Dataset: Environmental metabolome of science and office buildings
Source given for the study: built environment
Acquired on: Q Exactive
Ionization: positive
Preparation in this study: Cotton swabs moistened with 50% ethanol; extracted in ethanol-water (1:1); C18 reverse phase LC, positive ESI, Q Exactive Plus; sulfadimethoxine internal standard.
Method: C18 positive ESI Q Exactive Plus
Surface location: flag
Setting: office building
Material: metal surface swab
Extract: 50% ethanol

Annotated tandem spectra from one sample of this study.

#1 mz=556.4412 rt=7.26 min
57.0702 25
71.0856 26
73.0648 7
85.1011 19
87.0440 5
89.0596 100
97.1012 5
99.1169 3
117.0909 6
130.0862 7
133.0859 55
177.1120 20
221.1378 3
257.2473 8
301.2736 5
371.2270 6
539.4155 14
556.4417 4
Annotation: Ion formula C28H62NO9+; adduct and structure open. Class: Organooxygen compounds.
Assigned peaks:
  57.0702 = C4H9+
  71.0856 = C5H11+
  73.0648 = C4H9O+
  85.1011 = C6H13+
  87.0440 = C4H7O2+
  89.0596 = C4H9O2+
  97.1012 = C7H13+
  117.0909 = C6H13O2+
  133.0859 = C6H13O3+
  177.1120 = C8H17O4+
  257.2473 = C16H33O2+
  301.2736 = C18H37O3+
  371.2270 = C16H35O9+
  539.4155 = C28H59O9+
  556.4417 = precursor

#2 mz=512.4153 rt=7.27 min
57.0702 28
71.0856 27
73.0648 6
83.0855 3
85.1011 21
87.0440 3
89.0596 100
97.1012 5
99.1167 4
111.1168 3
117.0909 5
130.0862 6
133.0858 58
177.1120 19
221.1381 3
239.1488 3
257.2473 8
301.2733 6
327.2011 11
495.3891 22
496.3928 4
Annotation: Ion formula C26H58NO8+; adduct and structure open.
Assigned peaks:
  57.0702 = C4H9+
  71.0856 = C5H11+
  73.0648 = C4H9O+
  85.1011 = C6H13+
  89.0596 = C4H9O2+
  97.1012 = C7H13+
  117.0909 = C6H13O2+
  133.0858 = C6H13O3+
  177.1120 = C8H17O4+
  257.2473 = C16H33O2+
  327.2011 = C14H31O8+
  495.3891 = C26H55O8+

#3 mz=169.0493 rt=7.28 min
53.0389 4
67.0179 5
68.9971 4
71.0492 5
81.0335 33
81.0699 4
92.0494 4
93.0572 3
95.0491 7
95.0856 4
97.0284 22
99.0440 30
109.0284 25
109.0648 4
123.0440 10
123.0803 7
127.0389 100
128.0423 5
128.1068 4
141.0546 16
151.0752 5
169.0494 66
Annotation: Ion formula C8H9O4+; adduct and structure open. Possibly formed in the source.
Assigned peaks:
  67.0179 = C4H3O+
  71.0492 = C4H7O+
  81.0335 = C5H5O+
  95.0491 = C6H7O+
  97.0284 = C5H5O2+
  99.0440 = C5H7O2+
  109.0284 = C6H5O2+
  123.0440 = C7H7O2+
  127.0389 = C6H7O3+
  141.0546 = C7H9O3+
  169.0494 = precursor

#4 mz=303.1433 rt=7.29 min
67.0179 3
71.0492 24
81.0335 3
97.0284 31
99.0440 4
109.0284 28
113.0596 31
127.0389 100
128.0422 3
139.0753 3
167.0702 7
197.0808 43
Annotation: Ion formula C14H23O7+; adduct and structure open.
Assigned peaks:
  71.0492 = C4H7O+
  97.0284 = C5H5O2+
  99.0440 = C5H7O2+
  109.0284 = C6H5O2+
  113.0596 = C6H9O2+
  127.0389 = C6H7O3+
  167.0702 = C9H11O3+
  197.0808 = C10H13O4+

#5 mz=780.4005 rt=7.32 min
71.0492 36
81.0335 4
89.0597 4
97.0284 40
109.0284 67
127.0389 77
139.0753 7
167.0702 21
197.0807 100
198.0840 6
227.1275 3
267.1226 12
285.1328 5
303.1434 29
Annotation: Likely formula C36H58O17 ([M+NH4]+, ion C36H62NO17+).
Assigned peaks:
  71.0492 = C4H7O+
  89.0597 = C4H9O2+
  97.0284 = C5H5O2+
  109.0284 = C6H5O2+
  127.0389 = C6H7O3+
  139.0753 = C8H11O2+
  167.0702 = C9H11O3+
  197.0807 = C10H13O4+
  267.1226 = C14H19O5+
  285.1328 = C14H21O6+
  303.1434 = C14H23O7+
Chance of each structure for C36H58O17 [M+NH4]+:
  CC(C)C(=O)OCC1OC(COC(=O)C(C)C)(OC2OC(CO)C(O)C(OC(=O)C(C)C)C2OC(=O)C(C)C)C(OC(=O)C(C)C)C1OC(=O)C(C)C, p=7%
  CC(C)C(=O)OCC1(OC2OC(CO)C(OC(=O)C(C)C)C(OC(=O)C(C)C)C2OC(=O)C(C)C)OC(CO)C(OC(=O)C(C)C)C1OC(=O)C(C)C, p=4%
  not listed, p=89%

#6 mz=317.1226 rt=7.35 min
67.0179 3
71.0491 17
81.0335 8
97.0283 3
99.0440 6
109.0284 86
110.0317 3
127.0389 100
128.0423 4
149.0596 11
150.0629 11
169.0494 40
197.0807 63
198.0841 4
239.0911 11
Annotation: Ion formula C14H21O8+; adduct and structure open.
Assigned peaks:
  71.0491 = C4H7O+
  81.0335 = C5H5O+
  99.0440 = C5H7O2+
  109.0284 = C6H5O2+
  127.0389 = C6H7O3+
  149.0596 = C9H9O2+
  169.0494 = C8H9O4+
  197.0807 = C10H13O4+
  239.0911 = C12H15O5+

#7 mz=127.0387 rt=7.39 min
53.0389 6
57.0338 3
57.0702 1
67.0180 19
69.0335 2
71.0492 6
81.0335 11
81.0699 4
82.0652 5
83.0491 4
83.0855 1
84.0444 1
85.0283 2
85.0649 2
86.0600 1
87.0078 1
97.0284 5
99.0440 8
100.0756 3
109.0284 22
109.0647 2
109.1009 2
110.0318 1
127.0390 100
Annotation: Ion formula C6H7O3+; adduct and structure open. May be an in-source fragment of 6.
Assigned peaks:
  53.0389 = C4H5+
  57.0338 = C3H5O+
  67.0180 = C4H3O+
  69.0335 = C4H5O+
  71.0492 = C4H7O+
  81.0335 = C5H5O+
  83.0491 = C5H7O+
  85.0283 = C4H5O2+
  87.0078 = C3H3O3+
  97.0284 = C5H5O2+
  99.0440 = C5H7O2+
  109.0284 = C6H5O2+
  127.0390 = precursor

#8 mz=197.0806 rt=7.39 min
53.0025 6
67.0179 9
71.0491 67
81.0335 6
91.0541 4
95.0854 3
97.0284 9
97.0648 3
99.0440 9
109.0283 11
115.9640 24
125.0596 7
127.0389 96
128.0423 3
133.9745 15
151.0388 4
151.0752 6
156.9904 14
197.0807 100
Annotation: Ion formula C10H13O4+; adduct and structure open. Possibly formed in the source.
Assigned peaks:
  53.0025 = C3HO+
  67.0179 = C4H3O+
  71.0491 = C4H7O+
  81.0335 = C5H5O+
  97.0284 = C5H5O2+
  99.0440 = C5H7O2+
  109.0283 = C6H5O2+
  125.0596 = C7H9O2+
  127.0389 = C6H7O3+
  151.0752 = C9H11O2+
  197.0807 = precursor

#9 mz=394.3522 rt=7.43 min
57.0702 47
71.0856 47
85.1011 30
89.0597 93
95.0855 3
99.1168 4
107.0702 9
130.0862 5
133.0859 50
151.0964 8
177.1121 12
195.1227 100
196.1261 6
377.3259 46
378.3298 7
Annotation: Likely formula C21H44O5 ([M+NH4]+, ion C21H48NO5+). Class: Organooxygen compounds.
Assigned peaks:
  57.0702 = C4H9+
  71.0856 = C5H11+
  85.1011 = C6H13+
  107.0702 = C4H11O3+
  151.0964 = C6H15O4+
  195.1227 = C8H19O5+
  377.3259 = C21H45O5+
Chance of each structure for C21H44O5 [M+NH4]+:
  2-[2-[2-(2-tridecoxyethoxy)ethoxy]ethoxy]ethanol, CCCCCCCCCCCCCOCCOCCOCCOCCO, p=30%
  2-[2-[2-[2-(11-methyldodecoxy)ethoxy]ethoxy]ethoxy]ethanol, CC(C)CCCCCCCCCCOCCOCCOCCOCCO, p=5%
  not listed, p=65%

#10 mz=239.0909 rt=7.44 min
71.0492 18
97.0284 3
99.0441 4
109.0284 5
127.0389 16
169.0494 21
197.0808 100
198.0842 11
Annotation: Ion formula C12H15O5+; adduct and structure open.
Assigned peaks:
  71.0492 = C4H7O+
  109.0284 = C6H5O2+
  127.0389 = C6H7O3+
  169.0494 = C8H9O4+
  197.0808 = C10H13O4+

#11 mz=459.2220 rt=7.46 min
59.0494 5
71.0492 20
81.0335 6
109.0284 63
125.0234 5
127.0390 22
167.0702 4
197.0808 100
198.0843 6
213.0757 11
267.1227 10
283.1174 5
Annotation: Ion formula C22H35O10+; adduct and structure open.
Assigned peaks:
  59.0494 = C3H7O+
  71.0492 = C4H7O+
  81.0335 = C5H5O+
  109.0284 = C6H5O2+
  125.0234 = C6H5O3+
  127.0390 = C6H7O3+
  167.0702 = C9H11O3+
  197.0808 = C10H13O4+
  213.0757 = C10H13O5+
  267.1227 = C14H19O5+
  283.1174 = C14H19O6+

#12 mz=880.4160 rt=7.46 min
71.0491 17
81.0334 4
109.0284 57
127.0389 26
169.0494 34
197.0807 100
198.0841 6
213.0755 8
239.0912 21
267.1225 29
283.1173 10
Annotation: Likely formula C40H62O20 ([M+NH4]+, ion C40H66NO20+).
Assigned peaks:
  71.0491 = C4H7O+
  81.0334 = C5H5O+
  109.0284 = C6H5O2+
  127.0389 = C6H7O3+
  169.0494 = C8H9O4+
  197.0807 = C10H13O4+
  213.0755 = C10H13O5+
  239.0912 = C12H15O5+
  267.1225 = C14H19O5+
  283.1173 = C14H19O6+
